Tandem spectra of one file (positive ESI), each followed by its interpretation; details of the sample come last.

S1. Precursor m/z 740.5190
'164.008' '999' (C2H8NNaO4P+)
'599.501' '817' (C37H68NaO4+ (C2H8NO4P lost))
'577.519' '576'
'120.966' '450'
'697.478' '158' (C37H71NaO8P+ (C2H5N lost))
'600.505' '150'
'578.523' '93'
'123.042' '48' (C5H8NaO2+)
'123.080' '38'
'698.479' '36'
'415.222' '35'
'145.998' '33'
'598.540' '33'
'740.518' '32' (C39H76NNaO8P+ (precursor))
'197.079' '22'
'209.078' '21'
'205.035' '20'
Likely formula C39H76NO8P ([M+Na]+, ion C39H76NNaO8P+). RT = 8.3 min

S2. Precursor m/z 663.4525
'495.266' '999' (C30H40O4P+ (C12H24 lost))
'551.328' '688' (C34H48O4P+ (C8H16 lost))
'496.269' '179'
'607.391' '140' (C38H56O4P+ (C4H8 lost))
'439.203' '131' (C26H32O4P+)
'552.332' '86'
'123.042' '54'
'123.080' '47'
'137.057' '40'
'181.083' '40'
'197.078' '35'
'608.395' '30'
'109.101' '27'
'383.141' '20' (C22H24O4P+)
'113.060' '20'
Formula C42H63O4P, ion [M+H]+. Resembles Tris(2,4-di-tert-butylphenyl)phosphate (CC(C)(C)c1ccc(OP(=O)(Oc2ccc(C(C)(C)C)cc2C(C)(C)C)Oc2ccc(C(C)(C)C)cc2C(C)(C)C)c(C(C)(C)C)c1) but not peak for peak; possibly an isomer. RT = 8.4 min

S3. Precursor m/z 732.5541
'591.535' '999' (C38H71O4+ (C2H8NO4P lost))
'577.519' '552' (C37H69O4+ (C3H10NO4P lost))
'590.522' '346'
'592.540' '209'
'109.101' '144' (C8H13+)
'578.521' '129'
'123.117' '89' (C9H15+)
'111.117' '70' (C8H15+)
'121.101' '70' (C9H13+)
'123.080' '56' (C8H11O+)
'237.221' '54' (C16H29O+)
'123.041' '50'
'137.132' '49' (C10H17+)
'135.117' '49' (C10H15+)
'149.133' '45' (C11H17+)
'265.252' '39'
'111.080' '34'
'219.211' '33'
'151.148' '31'
'109.065' '28'
'589.516' '24'
'682.231' '24'
'197.078' '23'
'507.404' '21'
'251.237' '21'
'555.688' '20'
'181.084' '20'
Fragments are those of a phosphatidylethanolamine. Mass fits PE 35:1, C40H78NO8P, as [M+H]+. RT = 8.4 min

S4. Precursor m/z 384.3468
'338.342' '999' (C22H44NO+ (CH2O2 lost))
'321.315' '457' (C22H41O+ (CH5NO2 lost))
'303.305' '361' (C22H39+ (CH7NO3 lost))
'255.120' '197'
'135.117' '147' (C10H15+)
'339.345' '142'
'109.101' '135' (C8H13+)
'111.117' '126' (C8H15+)
'149.133' '123' (C11H17+)
'123.042' '120'
'121.101' '102' (C9H13+)
'137.057' '92'
'114.091' '90' (C6H12NO+)
'123.117' '87' (C9H15+)
'322.319' '70'
'163.148' '66' (C12H19+)
'128.107' '64' (C7H14NO+)
'111.080' '61' (C7H11O+)
'139.112' '52' (C9H15O+)
'125.096' '52' (C8H13O+)
'125.132' '51' (C9H17+)
'170.154' '49' (C10H20NO+)
'177.164' '49' (C13H21+)
'100.076' '47' (C5H10NO+)
'156.138' '46' (C9H18NO+)
'254.248' '44' (C16H32NO+ (C7H14O2 lost))
'137.133' '43' (C10H17+)
'304.308' '42'
Likely formula C23H45NO3 ([M+H]+, ion C23H46NO3+). RT = 8.5 min

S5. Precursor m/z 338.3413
'338.342' '999' (C22H44NO+ (precursor))
'303.305' '666' (C22H39+ (H2O + NH3 lost))
'321.315' '597' (C22H41O+ (NH3 lost))
'135.117' '387' (C10H15+)
'149.133' '349' (C11H17+ (C11H27NO lost))
'109.101' '336' (C8H13+)
'121.101' '322' (C9H13+)
'111.117' '290' (C8H15+)
'163.148' '267' (C12H19+ (C10H25NO lost))
'114.091' '264' (C6H12NO+)
'123.117' '194' (C9H15+)
'125.133' '191' (C9H17+)
'142.123' '173' (C8H16NO+ (C14H28 lost))
'111.080' '167'
'209.078' '150'
'177.164' '140' (C13H21+ (C9H23NO lost))
'139.111' '129' (C9H15O+ (C13H29N lost))
'128.107' '124' (C7H14NO+)
'107.086' '123'
'100.076' '123'
'125.096' '120'
'191.179' '116'
'153.128' '97' (C10H17O+ (C12H27N lost))
'322.319' '91'
'184.170' '87' (C11H22NO+ (C11H22 lost))
'137.132' '76' (C10H17+)
'212.201' '75' (C13H26NO+ (C9H18 lost))
'205.195' '74'
C22H43NO, [M+H]+: FA 22:1 amide or an isomer (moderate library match). Double-bond position and branching are not determined. Co-elutes with S4, which gives this ion as a fragment: possibly formed in the source. RT = 8.5 min

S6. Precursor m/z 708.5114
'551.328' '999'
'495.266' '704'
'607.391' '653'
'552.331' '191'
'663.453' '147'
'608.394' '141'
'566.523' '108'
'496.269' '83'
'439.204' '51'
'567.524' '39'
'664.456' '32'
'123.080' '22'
No confident match or formula. RT = 8.6 min

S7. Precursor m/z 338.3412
'338.342' '999' (C22H44NO+ (precursor))
'321.315' '608' (C22H41O+ (NH3 lost))
'303.305' '577' (C22H39+ (H2O + NH3 lost))
'135.117' '350' (C10H15+)
'109.101' '329' (C8H13+)
'149.133' '304' (C11H17+ (C11H27NO lost))
'111.117' '278' (C8H15+)
'121.101' '255' (C9H13+)
'123.117' '202' (C9H15+)
'114.091' '191' (C6H12NO+)
'163.148' '177' (C12H19+ (C10H25NO lost))
'128.107' '168' (C7H14NO+)
'100.076' '154'
'111.080' '144'
'142.123' '143' (C8H16NO+ (C14H28 lost))
'177.164' '137' (C13H21+ (C9H23NO lost))
'125.096' '137'
'139.112' '115' (C9H15O+ (C13H29N lost))
'107.086' '110'
'125.133' '107' (C9H17+)
'137.132' '103' (C10H17+)
'153.127' '85' (C10H17O+ (C12H27N lost))
'170.154' '84' (C10H20NO+ (C12H24 lost))
'322.319' '75'
'304.308' '74'
'191.179' '74'
'184.169' '69' (C11H22NO+ (C11H22 lost))
'156.138' '68' (C9H18NO+ (C13H26 lost))
[M+H]+ of FA 22:1 amide, C22H43NO; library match, given at the level the spectrum supports. RT = 8.8 min

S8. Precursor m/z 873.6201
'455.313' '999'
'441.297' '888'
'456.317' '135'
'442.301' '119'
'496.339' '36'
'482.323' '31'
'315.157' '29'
No annotation. RT = 9.0 min

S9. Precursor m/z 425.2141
'425.214' '999' (C20H34NaO8+ (precursor))
'123.042' '954' (C5H8NaO2+)
'237.110' '503' (C11H18NaO4+ (C9H16O4 lost))
'137.057' '473' (C6H10NaO2+)
'181.084' '421' (C8H14NaO3+)
'295.152' '417' (C14H24NaO5+ (C6H10O3 lost))
'179.068' '234' (C8H12NaO3+)
'195.099' '208' (C9H16NaO3+)
'193.084' '201' (C9H14NaO3+)
'177.089' '164' (C9H14NaO2+)
'223.094' '154' (C10H16NaO4+)
'179.104' '153' (C9H16NaO2+)
'121.062' '143' (C6H10NaO+)
'209.079' '135' (C9H14NaO4+)
'351.178' '128' (C17H28NaO6+ (C3H6O2 lost))
'293.135' '121' (C14H22NaO5+ (C6H12O3 lost))
'253.104' '114' (C11H18NaO5+ (C9H16O3 lost))
'251.126' '113' (C12H20NaO4+ (C8H14O4 lost))
'197.078' '110' (C8H14NaO4+)
'163.073' '104' (C8H12NaO2+)
'235.130' '95' (C12H20NaO3+ (C8H14O5 lost))
'165.052' '79' (C7H10NaO3+)
'265.105' '76' (C12H18NaO5+ (C8H16O3 lost))
'365.194' '75' (C18H30NaO6+ (C2H4O2 lost))
'343.131' '69'
'311.146' '64' (C14H24NaO6+ (C6H10O2 lost))
'295.116' '61' (C13H20NaO6+ (C7H14O2 lost))
'151.073' '59' (C7H12NaO2+)
Likely formula C20H34O8 ([M+Na]+, ion C20H34NaO8+). RT = 10.8 min

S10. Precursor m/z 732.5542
'591.535' '999' (C38H71O4+ (C2H8NO4P lost))
'592.538' '231'
'577.519' '139' (C37H69O4+ (C3H10NO4P lost))
'226.952' '70'
'109.101' '65' (C8H13+)
'240.967' '61'
'590.522' '44'
'578.523' '42'
'111.117' '41' (C8H15+)
'699.221' '40'
'123.117' '40'
'237.221' '38'
'135.117' '34'
'699.474' '33'
'152.006' '33'
'121.101' '31'
'242.926' '29'
'256.962' '29'
'256.941' '28'
'137.132' '22'
PE 35:1, C40H78NO8P, [M+H]+; phosphatidylethanolamine by its class-specific fragments. Only the total of carbons and double bonds is known. RT = 10.8 min

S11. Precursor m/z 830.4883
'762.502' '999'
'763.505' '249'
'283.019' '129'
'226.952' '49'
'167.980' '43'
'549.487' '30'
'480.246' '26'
No confident match or formula. RT = 10.8 min

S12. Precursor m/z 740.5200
'164.008' '999' (C2H8NNaO4P+)
'599.501' '797' (C37H68NaO4+ (C2H8NO4P lost))
'577.519' '523'
'120.966' '490'
'600.504' '179'
'697.478' '167' (C37H71NaO8P+ (C2H5N lost))
'578.522' '112'
'740.520' '56' (C39H76NNaO8P+ (precursor))
'698.480' '40'
'415.222' '36'
'145.998' '31'
'617.511' '30'
'205.035' '23'
Likely formula C39H76NO8P ([M+Na]+, ion C39H76NNaO8P+). Class: Glycerophospholipids. RT = 10.8 min

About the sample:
Source: Streptomyces sp.
Mass spectrometer: Q Exactive
Extract: methanol
Material: culture extract
Time: 14 days
Medium: ISP-2 agar
Method: C18 reversed phase, positive mode DDA, Q Exactive
Data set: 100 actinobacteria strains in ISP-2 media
